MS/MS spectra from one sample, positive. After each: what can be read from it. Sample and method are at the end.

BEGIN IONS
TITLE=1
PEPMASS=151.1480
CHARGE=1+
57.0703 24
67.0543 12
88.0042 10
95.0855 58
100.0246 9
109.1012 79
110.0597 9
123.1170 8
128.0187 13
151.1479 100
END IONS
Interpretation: Composition C11H19+; not identified further. (p = 1.00). Retention 287 s.
Fragment ions: 57.0703 C4H9+ | 67.0543 C5H7+ | 95.0855 C7H11+ | 109.1012 C8H13+ | 123.1170 C9H15+ | 151.1479 precursor

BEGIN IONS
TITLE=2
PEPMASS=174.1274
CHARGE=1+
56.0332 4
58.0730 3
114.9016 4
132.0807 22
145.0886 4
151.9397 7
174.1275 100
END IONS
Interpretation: Likely formula C12H15N ([M+H]+, ion C12H16N+). (p = 0.92). Retention 550 s.
Ranked candidates for C12H15N [M+H]+: CC1Cc2cccc3c2N1C(C)C3 0.08 | 7-methyl-1,2,3,5,6,7-hexahydrocyclopenta[f]indole, CC1CCc2cc3c(cc21)NCC3 0.05 | something else 0.87
Fragment ions: 132.0807 C9H10N+ | 145.0886 C10H11N+• | 174.1275 precursor

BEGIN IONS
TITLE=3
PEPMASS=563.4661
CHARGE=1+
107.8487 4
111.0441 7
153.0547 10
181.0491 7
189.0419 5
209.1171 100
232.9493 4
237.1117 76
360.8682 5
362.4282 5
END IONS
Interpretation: Likely formula C35H62O5 ([M+H]+, ion C35H63O5+). (p = 0.94). Retention 621 s.
Fragment ions: 111.0441 C6H7O2+ | 153.0547 C8H9O3+ | 181.0491 C9H9O4+ | 209.1171 C12H17O3+ | 237.1117 C13H17O4+

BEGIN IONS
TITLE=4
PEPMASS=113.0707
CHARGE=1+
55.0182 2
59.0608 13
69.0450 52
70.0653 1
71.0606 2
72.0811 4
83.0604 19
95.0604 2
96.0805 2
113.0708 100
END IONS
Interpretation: Likely formula C5H8N2O ([M+H]+, ion C5H9N2O+). (p = 0.82). Retention 705 s.
Ranked candidates for C5H8N2O [M+H]+: OCCn1ccnc1 0.28 | something else 0.72
Fragment ions: 59.0608 C2H7N2+ | 69.0450 C3H5N2+ | 71.0606 C3H7N2+ | 83.0604 C4H7N2+ | 95.0604 C5H7N2+ | 113.0708 precursor

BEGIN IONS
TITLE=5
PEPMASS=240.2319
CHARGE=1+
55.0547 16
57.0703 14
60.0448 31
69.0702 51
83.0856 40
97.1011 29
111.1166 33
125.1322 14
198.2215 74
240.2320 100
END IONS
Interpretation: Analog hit: N-(10-hydroxy-10-methylundecyl)acetamide | CC(=O)NCCCCCCCCCC(C)(C)O | [M+H-H2O]+ | delta +14.0157 | +CH2. That gives C15H30NO+. Probably one more CH2 (methylated form or homolog); the site is not known. Treat the relationship as a lead only. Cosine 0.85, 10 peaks. Retention 709 s.
Fragment ions: 55.0547 C4H7+ | 57.0703 C4H9+ | 60.0448 C2H6NO+ | 69.0702 C5H9+ | 83.0856 C6H11+ | 97.1011 C7H13+ | 111.1166 C8H15+ | 125.1322 C9H17+ | 198.2215 C13H28N+ | 240.2320 precursor

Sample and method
Acquired on: Q Exactive
Run type: blank
Study: Fecal characterization test dataset
Tags: feces
